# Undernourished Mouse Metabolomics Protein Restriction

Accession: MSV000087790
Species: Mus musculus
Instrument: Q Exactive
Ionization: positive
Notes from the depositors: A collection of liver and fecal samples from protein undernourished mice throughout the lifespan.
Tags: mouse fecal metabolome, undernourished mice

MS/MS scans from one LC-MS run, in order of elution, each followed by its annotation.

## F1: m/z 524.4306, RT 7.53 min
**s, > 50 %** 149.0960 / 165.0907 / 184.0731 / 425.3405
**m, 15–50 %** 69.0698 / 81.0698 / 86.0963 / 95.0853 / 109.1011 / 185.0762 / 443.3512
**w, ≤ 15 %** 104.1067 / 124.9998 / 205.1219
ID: The ion is best explained as C31H58NO5+.
Fragment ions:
  m/z 69.0698 C5H9+
  m/z 81.0698 C6H9+
  m/z 95.0853 C7H11+
  m/z 109.1011 C8H13+
  m/z 149.0960 C10H13O+
  m/z 165.0907 C10H13O2+
  m/z 184.0731 C9H12O4+•
  m/z 205.1219 C13H17O2+
  m/z 425.3405 C29H45O2+
  m/z 443.3512 C29H47O3+

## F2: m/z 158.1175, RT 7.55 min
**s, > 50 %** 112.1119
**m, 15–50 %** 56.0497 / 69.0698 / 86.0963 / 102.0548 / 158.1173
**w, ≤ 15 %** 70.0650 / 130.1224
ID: Ion C8H16NO2+, likely [M+H]+ of C8H15NO2; structure open. (p = 0.87).
Chance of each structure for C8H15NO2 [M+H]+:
  13% 2-(ethenylamino)-4-methylpentanoic acid, C=CNC(CC(C)C)C(=O)O
  4% 2-methyl-4-(2-methylpropyl)-1,3-oxazolidin-5-one, CC(C)CC1NC(C)OC1=O
  83% something else
Fragment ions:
  m/z 56.0497 C3H6N+
  m/z 69.0698 C5H9+
  m/z 70.0650 C4H8N+
  m/z 86.0963 C5H12N+
  m/z 102.0548 C4H8NO2+
  m/z 112.1119 C7H14N+
  m/z 130.1224 C7H16NO+
  m/z 158.1173 C8H16NO2+ precursor

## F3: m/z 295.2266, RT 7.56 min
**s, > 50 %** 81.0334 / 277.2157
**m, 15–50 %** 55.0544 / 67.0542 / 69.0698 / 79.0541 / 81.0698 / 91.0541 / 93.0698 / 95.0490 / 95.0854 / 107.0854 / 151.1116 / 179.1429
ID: Composition C18H31O3+; not identified further. (p = 1.00).
Fragment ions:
  m/z 55.0544 C4H7+
  m/z 67.0542 C5H7+
  m/z 69.0698 C5H9+
  m/z 79.0541 C6H7+
  m/z 81.0334 C5H5O+
  m/z 81.0698 C6H9+
  m/z 91.0541 C7H7+
  m/z 93.0698 C7H9+
  m/z 95.0490 C6H7O+
  m/z 95.0854 C7H11+
  m/z 107.0854 C8H11+
  m/z 151.1116 C10H15O+
  m/z 179.1429 C12H19O+
  m/z 277.2157 C18H29O2+

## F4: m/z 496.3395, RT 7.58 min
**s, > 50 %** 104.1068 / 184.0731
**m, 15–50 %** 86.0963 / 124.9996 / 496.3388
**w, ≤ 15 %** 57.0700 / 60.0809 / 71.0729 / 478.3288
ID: lysophosphatidylcholine; LPC 16:0; C24H50NO7P; [M+H]+. The spectrum gives chain length, not branching or attachment site.
Fragment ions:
  m/z 60.0809 C3H10N+
  m/z 86.0963 C5H12N+
  m/z 104.1068 C5H14NO+
  m/z 124.9996 C2H6O4P+
  m/z 184.0731 C5H15NO4P+
  m/z 478.3288 C24H49NO6P+
  m/z 496.3388 C24H51NO7P+ precursor

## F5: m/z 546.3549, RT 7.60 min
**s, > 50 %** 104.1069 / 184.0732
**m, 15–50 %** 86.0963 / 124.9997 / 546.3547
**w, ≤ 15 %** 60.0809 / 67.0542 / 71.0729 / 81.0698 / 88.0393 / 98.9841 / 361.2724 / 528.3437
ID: Level 3: LPC 20:3 | C28H52NO7P | [M+H]+.
Fragment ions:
  m/z 60.0809 C3H10N+
  m/z 86.0963 C5H12N+
  m/z 88.0393 C3H6NO2+
  m/z 98.9841 H4O4P+
  m/z 104.1069 C5H14NO+
  m/z 124.9997 C2H6O4P+
  m/z 184.0732 C5H15NO4P+
  m/z 528.3437 C28H51NO6P+
  m/z 546.3547 C28H53NO7P+ precursor

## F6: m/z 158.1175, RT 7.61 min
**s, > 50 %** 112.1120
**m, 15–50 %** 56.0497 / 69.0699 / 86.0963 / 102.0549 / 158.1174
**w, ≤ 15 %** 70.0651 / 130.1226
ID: Ion C8H16NO2+, likely [M+H]+ of C8H15NO2; structure open. Class: Carboxylic acids and derivatives. (p = 0.87).
Chance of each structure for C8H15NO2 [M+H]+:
  13% 2-(ethenylamino)-4-methylpentanoic acid, C=CNC(CC(C)C)C(=O)O
  4% 2-methyl-4-(2-methylpropyl)-1,3-oxazolidin-5-one, CC(C)CC1NC(C)OC1=O
  83% something else
Fragment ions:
  m/z 56.0497 C3H6N+
  m/z 69.0699 C5H9+
  m/z 70.0651 C4H8N+
  m/z 86.0963 C5H12N+
  m/z 102.0549 C4H8NO2+
  m/z 112.1120 C7H14N+
  m/z 130.1226 C7H16NO+
  m/z 158.1174 C8H16NO2+ precursor

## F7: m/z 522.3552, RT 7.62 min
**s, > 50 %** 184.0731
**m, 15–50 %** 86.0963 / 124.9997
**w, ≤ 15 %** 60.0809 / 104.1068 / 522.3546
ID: LPC 18:1, C26H52NO7P, [M+H]+; lysophosphatidylcholine by its class-specific fragments.
Fragment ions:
  m/z 60.0809 C3H10N+
  m/z 86.0963 C5H12N+
  m/z 124.9997 C2H6O4P+
  m/z 184.0731 C5H15NO4P+
  m/z 522.3546 C26H53NO7P+ precursor

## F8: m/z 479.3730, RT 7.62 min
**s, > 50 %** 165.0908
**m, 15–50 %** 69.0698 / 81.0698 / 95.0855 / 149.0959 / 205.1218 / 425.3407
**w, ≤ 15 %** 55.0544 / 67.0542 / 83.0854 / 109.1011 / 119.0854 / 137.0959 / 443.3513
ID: Composition C29H51O5+; not identified further. Class: Prenol lipids. (p = 1.00).
Fragment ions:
  m/z 55.0544 C4H7+
  m/z 67.0542 C5H7+
  m/z 69.0698 C5H9+
  m/z 81.0698 C6H9+
  m/z 83.0854 C6H11+
  m/z 95.0855 C7H11+
  m/z 109.1011 C8H13+
  m/z 119.0854 C9H11+
  m/z 137.0959 C9H13O+
  m/z 149.0959 C10H13O+
  m/z 165.0908 C10H13O2+
  m/z 205.1218 C13H17O2+
  m/z 425.3407 C29H45O2+
  m/z 443.3513 C29H47O3+

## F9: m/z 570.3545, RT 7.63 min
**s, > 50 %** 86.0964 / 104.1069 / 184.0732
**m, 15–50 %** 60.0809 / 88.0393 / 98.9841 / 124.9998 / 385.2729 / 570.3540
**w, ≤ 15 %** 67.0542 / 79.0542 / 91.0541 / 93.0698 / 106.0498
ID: lysophosphatidylcholine; LPC 22:5; C30H52NO7P; [M+H]+.
Fragment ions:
  m/z 60.0809 C3H10N+
  m/z 67.0542 C5H7+
  m/z 79.0542 C6H7+
  m/z 86.0964 C5H12N+
  m/z 88.0393 C3H6NO2+
  m/z 91.0541 C7H7+
  m/z 93.0698 C7H9+
  m/z 98.9841 H4O4P+
  m/z 104.1069 C5H14NO+
  m/z 106.0498 C3H8NO3+
  m/z 124.9998 C2H6O4P+
  m/z 184.0732 C5H15NO4P+
  m/z 385.2729 C25H37O3+
  m/z 570.3540 C30H53NO7P+ precursor

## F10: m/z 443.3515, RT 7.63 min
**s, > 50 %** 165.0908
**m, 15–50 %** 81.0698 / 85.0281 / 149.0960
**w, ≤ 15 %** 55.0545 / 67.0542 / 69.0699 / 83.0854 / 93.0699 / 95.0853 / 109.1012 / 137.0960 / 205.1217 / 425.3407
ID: Composition C29H47O3+; not identified further. Class: Prenol lipids. (p = 0.99).
Fragment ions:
  m/z 55.0545 C4H7+
  m/z 67.0542 C5H7+
  m/z 69.0699 C5H9+
  m/z 81.0698 C6H9+
  m/z 83.0854 C6H11+
  m/z 85.0281 C4H5O2+
  m/z 93.0699 C7H9+
  m/z 95.0853 C7H11+
  m/z 109.1012 C8H13+
  m/z 137.0960 C9H13O+
  m/z 149.0960 C10H13O+
  m/z 165.0908 C10H13O2+
  m/z 205.1217 C13H17O2+
  m/z 425.3407 C29H45O2+

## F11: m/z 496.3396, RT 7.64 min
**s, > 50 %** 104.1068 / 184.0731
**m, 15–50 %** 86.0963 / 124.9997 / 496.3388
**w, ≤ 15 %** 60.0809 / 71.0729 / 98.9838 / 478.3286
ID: Level 3: LPC 16:0 | C24H50NO7P | [M+H]+. Branching and the place of the chain on the backbone are not determined.
Fragment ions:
  m/z 60.0809 C3H10N+
  m/z 86.0963 C5H12N+
  m/z 104.1068 C5H14NO+
  m/z 124.9997 C2H6O4P+
  m/z 184.0731 C5H15NO4P+
  m/z 478.3286 C24H49NO6P+
  m/z 496.3388 C24H51NO7P+ precursor

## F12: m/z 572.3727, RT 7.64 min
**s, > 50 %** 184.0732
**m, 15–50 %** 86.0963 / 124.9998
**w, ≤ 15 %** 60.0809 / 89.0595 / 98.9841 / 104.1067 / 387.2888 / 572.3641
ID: Level 3: LPC 22:4 | C30H54NO7P | [M+H]+.
Fragment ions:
  m/z 60.0809 C3H10N+
  m/z 86.0963 C5H12N+
  m/z 104.1067 C5H14NO+
  m/z 124.9998 C2H6O4P+
  m/z 184.0732 C5H15NO4P+
  m/z 387.2888 C25H39O3+
  m/z 572.3641 C30H55NO7P+ precursor

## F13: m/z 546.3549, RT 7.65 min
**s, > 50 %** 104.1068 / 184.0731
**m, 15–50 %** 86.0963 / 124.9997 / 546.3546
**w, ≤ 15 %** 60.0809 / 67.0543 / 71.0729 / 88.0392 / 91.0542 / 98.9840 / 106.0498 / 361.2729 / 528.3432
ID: [M+H]+ of LPC 20:3, C28H52NO7P (rule-based lipid annotation).
Fragment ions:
  m/z 60.0809 C3H10N+
  m/z 86.0963 C5H12N+
  m/z 88.0392 C3H6NO2+
  m/z 98.9840 H4O4P+
  m/z 104.1068 C5H14NO+
  m/z 124.9997 C2H6O4P+
  m/z 184.0731 C5H15NO4P+
  m/z 528.3432 C28H51NO6P+
  m/z 546.3546 C28H53NO7P+ precursor

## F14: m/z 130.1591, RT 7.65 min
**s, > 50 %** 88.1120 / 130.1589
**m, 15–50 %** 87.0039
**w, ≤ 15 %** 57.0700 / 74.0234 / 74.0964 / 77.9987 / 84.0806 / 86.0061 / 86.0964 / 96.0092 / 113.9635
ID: Composition C8H20N+; not identified further. Class: Organonitrogen compounds. (p = 1.00).
Fragment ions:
  m/z 57.0700 C4H9+
  m/z 74.0964 C4H12N+
  m/z 88.1120 C5H14N+
  m/z 130.1589 C8H20N+ precursor

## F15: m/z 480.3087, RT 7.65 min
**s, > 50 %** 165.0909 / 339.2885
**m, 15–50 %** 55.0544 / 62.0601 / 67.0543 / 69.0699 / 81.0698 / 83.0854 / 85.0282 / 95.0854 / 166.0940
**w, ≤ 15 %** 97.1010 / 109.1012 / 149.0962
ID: Lipid: LPE 18:1 (C23H46NO7P, [M+H]+). The chain is known only by its carbons and double bonds.
Fragment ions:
  m/z 55.0544 C4H7+
  m/z 62.0601 C2H8NO+
  m/z 67.0543 C5H7+
  m/z 69.0699 C5H9+
  m/z 81.0698 C6H9+
  m/z 83.0854 C6H11+
  m/z 85.0282 C4H5O2+
  m/z 95.0854 C7H11+
  m/z 97.1010 C7H13+
  m/z 109.1012 C8H13+
  m/z 149.0962 C10H13O+
  m/z 165.0909 C10H13O2+
  m/z 339.2885 C21H39O3+

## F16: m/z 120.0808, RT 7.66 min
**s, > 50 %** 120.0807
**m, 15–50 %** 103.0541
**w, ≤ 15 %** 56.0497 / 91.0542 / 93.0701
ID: Composition C8H10N+; not identified further. (p = 1.00).
Fragment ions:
  m/z 91.0542 C7H7+
  m/z 93.0701 C7H9+
  m/z 103.0541 C8H7+
  m/z 120.0807 C8H10N+ precursor

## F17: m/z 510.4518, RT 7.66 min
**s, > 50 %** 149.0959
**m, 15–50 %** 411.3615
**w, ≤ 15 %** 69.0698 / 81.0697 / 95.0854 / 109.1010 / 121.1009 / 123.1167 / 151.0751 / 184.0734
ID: Level 4: C31H60NO4+.
Fragment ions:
  m/z 69.0698 C5H9+
  m/z 81.0697 C6H9+
  m/z 95.0854 C7H11+
  m/z 109.1010 C8H13+
  m/z 149.0959 C10H13O+
  m/z 151.0751 C9H11O2+
  m/z 411.3615 C29H47O+

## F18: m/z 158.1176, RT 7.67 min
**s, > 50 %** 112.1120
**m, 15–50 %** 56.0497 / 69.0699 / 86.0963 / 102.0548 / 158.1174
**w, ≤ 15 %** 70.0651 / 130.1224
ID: Ion C8H16NO2+, likely [M+H]+ of C8H15NO2; structure open. Class: Carboxylic acids and derivatives. (p = 0.87).
Chance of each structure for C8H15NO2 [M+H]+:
  13% 2-(ethenylamino)-4-methylpentanoic acid, C=CNC(CC(C)C)C(=O)O
  4% 2-methyl-4-(2-methylpropyl)-1,3-oxazolidin-5-one, CC(C)CC1NC(C)OC1=O
  83% something else
Fragment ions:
  m/z 56.0497 C3H6N+
  m/z 69.0699 C5H9+
  m/z 70.0651 C4H8N+
  m/z 86.0963 C5H12N+
  m/z 102.0548 C4H8NO2+
  m/z 112.1120 C7H14N+
  m/z 130.1224 C7H16NO+
  m/z 158.1174 C8H16NO2+ precursor

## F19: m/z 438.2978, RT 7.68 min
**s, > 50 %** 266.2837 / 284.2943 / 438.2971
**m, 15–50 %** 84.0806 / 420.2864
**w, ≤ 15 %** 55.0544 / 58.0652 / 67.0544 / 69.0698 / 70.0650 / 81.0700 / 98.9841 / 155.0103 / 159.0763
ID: Level 3: C21H44NO6P | [M+H]+ | LPE O-16:1 or isomer. The chain is known only by its carbons and double bonds. (ether lysophosphatidylethanolamine).
Fragment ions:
  m/z 81.0700 C6H9+
  m/z 84.0806 C5H10N+
  m/z 98.9841 H4O4P+
  m/z 155.0103 C3H8O5P+
  m/z 266.2837 C18H36N+
  m/z 284.2943 C18H38NO+
  m/z 420.2864 C21H43NO5P+
  m/z 438.2971 C21H45NO6P+ precursor

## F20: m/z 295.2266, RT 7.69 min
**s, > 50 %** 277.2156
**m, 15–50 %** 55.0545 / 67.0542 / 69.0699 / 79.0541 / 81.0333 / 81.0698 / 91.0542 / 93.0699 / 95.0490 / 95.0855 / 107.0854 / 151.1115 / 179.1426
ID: Composition C18H31O3+; not identified further. (p = 1.00).
Fragment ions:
  m/z 55.0545 C4H7+
  m/z 67.0542 C5H7+
  m/z 69.0699 C5H9+
  m/z 79.0541 C6H7+
  m/z 81.0333 C5H5O+
  m/z 81.0698 C6H9+
  m/z 91.0542 C7H7+
  m/z 93.0699 C7H9+
  m/z 95.0490 C6H7O+
  m/z 95.0855 C7H11+
  m/z 107.0854 C8H11+
  m/z 151.1115 C10H15O+
  m/z 179.1426 C12H19O+
  m/z 277.2156 C18H29O2+

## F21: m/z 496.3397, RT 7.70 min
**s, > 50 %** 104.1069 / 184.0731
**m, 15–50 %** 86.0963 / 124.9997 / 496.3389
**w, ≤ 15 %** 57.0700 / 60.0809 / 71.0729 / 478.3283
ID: [M+H]+ of LPC 16:0, C24H50NO7P (rule-based lipid annotation). The spectrum gives chain length, not branching or attachment site.
Fragment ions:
  m/z 60.0809 C3H10N+
  m/z 86.0963 C5H12N+
  m/z 104.1069 C5H14NO+
  m/z 124.9997 C2H6O4P+
  m/z 184.0731 C5H15NO4P+
  m/z 478.3283 C24H49NO6P+
  m/z 496.3389 C24H51NO7P+ precursor

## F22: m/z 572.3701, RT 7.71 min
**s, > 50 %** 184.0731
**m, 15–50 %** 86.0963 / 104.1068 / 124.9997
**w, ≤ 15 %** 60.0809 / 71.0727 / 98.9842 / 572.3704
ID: Level 3: LPC 22:4 | C30H54NO7P | [M+H]+.
Fragment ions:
  m/z 60.0809 C3H10N+
  m/z 86.0963 C5H12N+
  m/z 104.1068 C5H14NO+
  m/z 124.9997 C2H6O4P+
  m/z 184.0731 C5H15NO4P+
  m/z 572.3704 C30H55NO7P+ precursor

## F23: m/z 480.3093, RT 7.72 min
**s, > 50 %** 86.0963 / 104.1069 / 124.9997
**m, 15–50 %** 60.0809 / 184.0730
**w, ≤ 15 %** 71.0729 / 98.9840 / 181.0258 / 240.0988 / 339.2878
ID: Lipid: LPC 15:1 (C23H46NO7P, [M+H]+). Double-bond position and branching are not determined.
Fragment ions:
  m/z 60.0809 C3H10N+
  m/z 86.0963 C5H12N+
  m/z 98.9840 H4O4P+
  m/z 104.1069 C5H14NO+
  m/z 124.9997 C2H6O4P+
  m/z 181.0258 C5H10O5P+
  m/z 184.0730 C5H15NO4P+
  m/z 240.0988 C8H19NO5P+
  m/z 339.2878 C21H39O3+

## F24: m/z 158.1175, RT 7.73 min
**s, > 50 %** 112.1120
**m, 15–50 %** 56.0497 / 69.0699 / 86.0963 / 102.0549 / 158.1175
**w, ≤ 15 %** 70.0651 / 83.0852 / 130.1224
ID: Ion C8H16NO2+, likely [M+H]+ of C8H15NO2; structure open. (p = 0.87).
Chance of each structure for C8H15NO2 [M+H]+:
  13% 2-(ethenylamino)-4-methylpentanoic acid, C=CNC(CC(C)C)C(=O)O
  4% 2-methyl-4-(2-methylpropyl)-1,3-oxazolidin-5-one, CC(C)CC1NC(C)OC1=O
  83% something else
Fragment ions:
  m/z 56.0497 C3H6N+
  m/z 69.0699 C5H9+
  m/z 70.0651 C4H8N+
  m/z 86.0963 C5H12N+
  m/z 102.0549 C4H8NO2+
  m/z 112.1120 C7H14N+
  m/z 130.1224 C7H16NO+
  m/z 158.1175 C8H16NO2+ precursor

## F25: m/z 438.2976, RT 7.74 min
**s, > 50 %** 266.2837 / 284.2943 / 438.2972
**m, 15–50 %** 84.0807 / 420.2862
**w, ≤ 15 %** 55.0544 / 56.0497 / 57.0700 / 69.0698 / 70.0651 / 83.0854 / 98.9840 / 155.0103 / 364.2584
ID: Tentative: LPE O-16:1 (C21H44NO6P, [M+H]+). Double-bond position and branching are not determined. Belongs to ether lysophosphatidylethanolamine.
Fragment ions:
  m/z 83.0854 C6H11+
  m/z 84.0807 C5H10N+
  m/z 98.9840 H4O4P+
  m/z 155.0103 C3H8O5P+
  m/z 266.2837 C18H36N+
  m/z 284.2943 C18H38NO+
  m/z 420.2862 C21H43NO5P+
  m/z 438.2972 C21H45NO6P+ precursor

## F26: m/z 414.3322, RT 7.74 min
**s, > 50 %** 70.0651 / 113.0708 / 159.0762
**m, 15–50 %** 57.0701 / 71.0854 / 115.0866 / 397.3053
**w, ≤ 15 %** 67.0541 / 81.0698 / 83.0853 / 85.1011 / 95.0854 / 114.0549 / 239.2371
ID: C22H43N3O4, seen as [M+H]+. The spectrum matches Citrulline-C16:0, CCCCCCCCCCCCCCCC(=O)NC(CCCNC(N)=O)C(=O)O (MSI level 2). Chain isomers are possible.
Fragment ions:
  m/z 57.0701 C4H9+
  m/z 67.0541 C5H7+
  m/z 70.0651 C4H8N+
  m/z 71.0854 C5H11+
  m/z 81.0698 C6H9+
  m/z 83.0853 C6H11+
  m/z 85.1011 C6H13+
  m/z 95.0854 C7H11+
  m/z 113.0708 C5H9N2O+
  m/z 114.0549 C5H8NO2+
  m/z 115.0866 C5H11N2O+
  m/z 159.0762 C6H11N2O3+
  m/z 397.3053 C22H41N2O4+

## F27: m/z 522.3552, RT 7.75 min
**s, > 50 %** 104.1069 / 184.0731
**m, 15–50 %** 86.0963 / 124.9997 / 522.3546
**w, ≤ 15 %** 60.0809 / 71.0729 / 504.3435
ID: Level 3: LPC 18:1 | C26H52NO7P | [M+H]+.
Fragment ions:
  m/z 60.0809 C3H10N+
  m/z 86.0963 C5H12N+
  m/z 104.1069 C5H14NO+
  m/z 124.9997 C2H6O4P+
  m/z 184.0731 C5H15NO4P+
  m/z 504.3435 C26H51NO6P+
  m/z 522.3546 C26H53NO7P+ precursor

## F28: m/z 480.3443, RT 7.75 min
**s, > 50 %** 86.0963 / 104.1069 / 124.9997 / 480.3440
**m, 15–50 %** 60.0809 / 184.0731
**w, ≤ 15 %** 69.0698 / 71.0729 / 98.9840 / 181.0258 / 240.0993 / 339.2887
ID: Composition C24H51NO6P+; not identified further. Class: Glycerophospholipids. (p = 1.00).
Fragment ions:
  m/z 60.0809 C3H10N+
  m/z 86.0963 C5H12N+
  m/z 98.9840 H4O4P+
  m/z 104.1069 C5H14NO+
  m/z 124.9997 C2H6O4P+
  m/z 181.0258 C5H10O5P+
  m/z 184.0731 C5H15NO4P+
  m/z 240.0993 C8H19NO5P+
  m/z 339.2887 C21H39O3+
  m/z 480.3440 C24H51NO6P+ precursor

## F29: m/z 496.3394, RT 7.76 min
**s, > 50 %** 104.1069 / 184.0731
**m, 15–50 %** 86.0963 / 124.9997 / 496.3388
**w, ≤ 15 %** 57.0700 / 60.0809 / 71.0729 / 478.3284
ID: LPC 16:0, C24H50NO7P, [M+H]+; lysophosphatidylcholine by its class-specific fragments. Branching and the place of the chain on the backbone are not determined.
Fragment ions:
  m/z 60.0809 C3H10N+
  m/z 86.0963 C5H12N+
  m/z 104.1069 C5H14NO+
  m/z 124.9997 C2H6O4P+
  m/z 184.0731 C5H15NO4P+
  m/z 478.3284 C24H49NO6P+
  m/z 496.3388 C24H51NO7P+ precursor

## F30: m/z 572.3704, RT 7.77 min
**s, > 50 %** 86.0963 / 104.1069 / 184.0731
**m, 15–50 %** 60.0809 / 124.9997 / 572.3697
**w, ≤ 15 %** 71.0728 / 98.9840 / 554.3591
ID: lysophosphatidylcholine; LPC 22:4; C30H54NO7P; [M+H]+.
Fragment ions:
  m/z 60.0809 C3H10N+
  m/z 86.0963 C5H12N+
  m/z 98.9840 H4O4P+
  m/z 104.1069 C5H14NO+
  m/z 124.9997 C2H6O4P+
  m/z 184.0731 C5H15NO4P+
  m/z 554.3591 C30H53NO6P+
  m/z 572.3697 C30H55NO7P+ precursor

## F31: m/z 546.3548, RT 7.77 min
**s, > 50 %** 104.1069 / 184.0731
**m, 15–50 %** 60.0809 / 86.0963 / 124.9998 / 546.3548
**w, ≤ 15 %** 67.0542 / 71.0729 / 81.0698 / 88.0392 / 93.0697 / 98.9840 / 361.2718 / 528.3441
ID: Fragments are those of a lysophosphatidylcholine. Mass fits LPC 20:3, C28H52NO7P, as [M+H]+.
Fragment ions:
  m/z 60.0809 C3H10N+
  m/z 67.0542 C5H7+
  m/z 81.0698 C6H9+
  m/z 86.0963 C5H12N+
  m/z 88.0392 C3H6NO2+
  m/z 93.0697 C7H9+
  m/z 98.9840 H4O4P+
  m/z 104.1069 C5H14NO+
  m/z 124.9998 C2H6O4P+
  m/z 184.0731 C5H15NO4P+
  m/z 528.3441 C28H51NO6P+
  m/z 546.3548 C28H53NO7P+ precursor

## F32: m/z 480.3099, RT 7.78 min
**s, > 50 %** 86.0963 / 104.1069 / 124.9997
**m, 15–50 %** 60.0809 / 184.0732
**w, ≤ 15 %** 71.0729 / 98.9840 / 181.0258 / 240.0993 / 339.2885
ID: Composition C23H47NO7P+; not identified further. Class: Glycerophospholipids. (p = 1.00).
Fragment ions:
  m/z 60.0809 C3H10N+
  m/z 86.0963 C5H12N+
  m/z 98.9840 H4O4P+
  m/z 104.1069 C5H14NO+
  m/z 124.9997 C2H6O4P+
  m/z 181.0258 C5H10O5P+
  m/z 184.0732 C5H15NO4P+
  m/z 240.0993 C8H19NO5P+
  m/z 339.2885 C21H39O3+

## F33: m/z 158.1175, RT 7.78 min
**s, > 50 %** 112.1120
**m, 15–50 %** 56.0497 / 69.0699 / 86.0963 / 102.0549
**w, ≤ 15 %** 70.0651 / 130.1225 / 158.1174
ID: Ion C8H16NO2+, likely [M+H]+ of C8H15NO2; structure open. Class: Carboxylic acids and derivatives. (p = 0.87).
Chance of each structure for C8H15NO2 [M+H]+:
  13% 2-(ethenylamino)-4-methylpentanoic acid, C=CNC(CC(C)C)C(=O)O
  4% 2-methyl-4-(2-methylpropyl)-1,3-oxazolidin-5-one, CC(C)CC1NC(C)OC1=O
  83% something else
Fragment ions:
  m/z 56.0497 C3H6N+
  m/z 69.0699 C5H9+
  m/z 70.0651 C4H8N+
  m/z 86.0963 C5H12N+
  m/z 102.0549 C4H8NO2+
  m/z 112.1120 C7H14N+
  m/z 130.1225 C7H16NO+
  m/z 158.1174 C8H16NO2+ precursor
